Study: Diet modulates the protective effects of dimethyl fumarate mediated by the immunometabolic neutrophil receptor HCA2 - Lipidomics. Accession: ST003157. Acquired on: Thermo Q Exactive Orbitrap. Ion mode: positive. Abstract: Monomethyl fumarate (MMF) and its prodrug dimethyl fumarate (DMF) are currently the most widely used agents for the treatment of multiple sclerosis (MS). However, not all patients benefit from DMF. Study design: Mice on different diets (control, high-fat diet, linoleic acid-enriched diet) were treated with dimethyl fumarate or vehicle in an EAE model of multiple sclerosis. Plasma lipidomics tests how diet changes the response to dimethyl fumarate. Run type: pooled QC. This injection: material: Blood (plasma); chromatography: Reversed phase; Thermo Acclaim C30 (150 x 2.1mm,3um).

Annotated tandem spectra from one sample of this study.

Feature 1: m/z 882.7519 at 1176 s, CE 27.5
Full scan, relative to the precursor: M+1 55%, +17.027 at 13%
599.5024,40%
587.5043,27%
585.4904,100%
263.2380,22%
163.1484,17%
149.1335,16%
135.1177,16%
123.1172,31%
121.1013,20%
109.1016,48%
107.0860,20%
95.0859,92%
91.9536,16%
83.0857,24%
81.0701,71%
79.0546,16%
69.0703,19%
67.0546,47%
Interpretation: triacylglycerol; TG 53:6; C56H96O6; [M+NH4]+.
Assigned peaks: m/z 599.5024 C39H67O4+; m/z 587.5043 C38H67O4+; m/z 585.4904 C38H65O4+; m/z 263.2380 C18H31O+; m/z 163.1484 C12H19+; m/z 149.1335 C11H17+; m/z 135.1177 C10H15+; m/z 123.1172 C9H15+; m/z 121.1013 C9H13+; m/z 109.1016 C8H13+; m/z 107.0860 C8H11+; m/z 95.0859 C7H11+; m/z 83.0857 C6H11+; m/z 81.0701 C6H9+; m/z 79.0546 C6H7+; m/z 69.0703 C5H9+; m/z 67.0546 C5H7+

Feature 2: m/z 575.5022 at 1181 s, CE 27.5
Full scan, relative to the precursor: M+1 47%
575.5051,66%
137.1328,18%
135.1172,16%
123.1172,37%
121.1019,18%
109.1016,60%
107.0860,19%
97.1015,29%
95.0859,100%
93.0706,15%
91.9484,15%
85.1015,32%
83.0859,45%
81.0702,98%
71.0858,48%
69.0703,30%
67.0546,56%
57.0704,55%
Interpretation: Composition C37H67O4+; not identified further. Likely class: Glycerolipids. (p = 1.00).
Assigned peaks: m/z 575.5051 precursor; m/z 137.1328 C10H17+; m/z 135.1172 C10H15+; m/z 123.1172 C9H15+; m/z 121.1019 C9H13+; m/z 109.1016 C8H13+; m/z 107.0860 C8H11+; m/z 97.1015 C7H13+; m/z 95.0859 C7H11+; m/z 93.0706 C7H9+; m/z 85.1015 C6H13+; m/z 83.0859 C6H11+; m/z 81.0702 C6H9+; m/z 71.0858 C5H11+; m/z 69.0703 C5H9+; m/z 67.0546 C5H7+; m/z 57.0704 C4H9+

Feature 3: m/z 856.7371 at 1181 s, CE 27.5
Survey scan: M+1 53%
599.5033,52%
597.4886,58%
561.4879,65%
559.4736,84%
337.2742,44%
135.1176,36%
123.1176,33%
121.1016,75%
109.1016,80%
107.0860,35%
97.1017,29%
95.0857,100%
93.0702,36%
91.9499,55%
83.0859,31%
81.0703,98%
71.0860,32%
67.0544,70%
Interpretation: triacylglycerol; TG 51:5; C54H94O6; [M+NH4]+.
Assigned peaks: m/z 599.5033 C39H67O4+; m/z 597.4886 C39H65O4+; m/z 561.4879 C36H65O4+; m/z 559.4736 C36H63O4+; m/z 337.2742 C21H37O3+; m/z 135.1176 C10H15+; m/z 123.1176 C9H15+; m/z 121.1016 C9H13+; m/z 109.1016 C8H13+; m/z 107.0860 C8H11+; m/z 97.1017 C7H13+; m/z 95.0857 C7H11+; m/z 93.0702 C7H9+; m/z 83.0859 C6H11+; m/z 81.0703 C6H9+; m/z 71.0860 C5H11+; m/z 67.0544 C5H7+

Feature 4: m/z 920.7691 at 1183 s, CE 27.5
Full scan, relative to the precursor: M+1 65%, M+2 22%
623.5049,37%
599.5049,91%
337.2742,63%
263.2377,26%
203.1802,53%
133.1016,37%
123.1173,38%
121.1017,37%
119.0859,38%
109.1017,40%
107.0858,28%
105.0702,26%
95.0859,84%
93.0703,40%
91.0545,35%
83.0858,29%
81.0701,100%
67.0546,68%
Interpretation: [M+NH4]+ of TG 56:8, C59H98O6 (rule-based lipid annotation).
Assigned peaks: m/z 623.5049 C41H67O4+; m/z 599.5049 C39H67O4+; m/z 337.2742 C21H37O3+; m/z 263.2377 C18H31O+; m/z 203.1802 C15H23+; m/z 133.1016 C10H13+; m/z 123.1173 C9H15+; m/z 121.1017 C9H13+; m/z 119.0859 C9H11+; m/z 109.1017 C8H13+; m/z 107.0858 C8H11+; m/z 105.0702 C8H9+; m/z 95.0859 C7H11+; m/z 93.0703 C7H9+; m/z 91.0545 C7H7+; m/z 83.0858 C6H11+; m/z 81.0701 C6H9+; m/z 67.0546 C5H7+

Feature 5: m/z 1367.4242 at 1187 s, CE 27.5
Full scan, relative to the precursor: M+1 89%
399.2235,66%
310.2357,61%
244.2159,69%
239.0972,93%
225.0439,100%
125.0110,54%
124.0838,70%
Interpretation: Unassigned.

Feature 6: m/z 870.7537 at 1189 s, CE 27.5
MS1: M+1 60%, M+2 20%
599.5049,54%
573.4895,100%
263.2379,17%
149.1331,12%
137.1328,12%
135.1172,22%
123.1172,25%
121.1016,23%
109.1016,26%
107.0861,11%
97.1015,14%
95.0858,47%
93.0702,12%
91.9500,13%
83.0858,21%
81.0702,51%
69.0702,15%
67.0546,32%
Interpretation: [M+NH4]+ of TG 52:5, C55H96O6 (rule-based lipid annotation).
Assigned peaks: m/z 599.5049 C39H67O4+; m/z 573.4895 C37H65O4+; m/z 263.2379 C18H31O+; m/z 149.1331 C11H17+; m/z 137.1328 C10H17+; m/z 135.1172 C10H15+; m/z 123.1172 C9H15+; m/z 121.1016 C9H13+; m/z 109.1016 C8H13+; m/z 107.0861 C8H11+; m/z 97.1015 C7H13+; m/z 95.0858 C7H11+; m/z 93.0702 C7H9+; m/z 83.0858 C6H11+; m/z 81.0702 C6H9+; m/z 69.0702 C5H9+; m/z 67.0546 C5H7+

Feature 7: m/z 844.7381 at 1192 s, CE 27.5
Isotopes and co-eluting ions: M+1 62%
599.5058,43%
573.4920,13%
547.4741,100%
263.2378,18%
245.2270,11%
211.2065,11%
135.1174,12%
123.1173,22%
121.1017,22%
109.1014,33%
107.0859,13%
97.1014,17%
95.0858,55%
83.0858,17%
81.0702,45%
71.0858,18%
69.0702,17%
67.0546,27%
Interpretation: triacylglycerol; TG 50:4; C53H94O6; [M+NH4]+. Only the total of carbons and double bonds is known.
Assigned peaks: m/z 599.5058 C39H67O4+; m/z 573.4920 C37H65O4+; m/z 547.4741 C35H63O4+; m/z 263.2378 C18H31O+; m/z 245.2270 C18H29+; m/z 211.2065 C14H27O+; m/z 135.1174 C10H15+; m/z 123.1173 C9H15+; m/z 121.1017 C9H13+; m/z 109.1014 C8H13+; m/z 107.0859 C8H11+; m/z 97.1014 C7H13+; m/z 95.0858 C7H11+; m/z 83.0858 C6H11+; m/z 81.0702 C6H9+; m/z 71.0858 C5H11+; m/z 69.0702 C5H9+; m/z 67.0546 C5H7+

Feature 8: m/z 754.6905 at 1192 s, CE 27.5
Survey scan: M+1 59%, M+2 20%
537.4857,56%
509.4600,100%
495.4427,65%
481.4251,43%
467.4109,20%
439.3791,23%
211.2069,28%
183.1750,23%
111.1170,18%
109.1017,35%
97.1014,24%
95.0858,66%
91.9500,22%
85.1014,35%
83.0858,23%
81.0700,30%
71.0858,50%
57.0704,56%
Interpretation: Level 3: TG 43:0 | C46H88O6 | [M+NH4]+.
Assigned peaks: m/z 537.4857 C34H65O4+; m/z 509.4600 C32H61O4+; m/z 495.4427 C31H59O4+; m/z 481.4251 C30H57O4+; m/z 467.4109 C29H55O4+; m/z 439.3791 C27H51O4+; m/z 211.2069 C14H27O+; m/z 183.1750 C12H23O+; m/z 111.1170 C8H15+; m/z 109.1017 C8H13+; m/z 97.1014 C7H13+; m/z 95.0858 C7H11+; m/z 85.1014 C6H13+; m/z 83.0858 C6H11+; m/z 81.0700 C6H9+; m/z 71.0858 C5H11+; m/z 57.0704 C4H9+
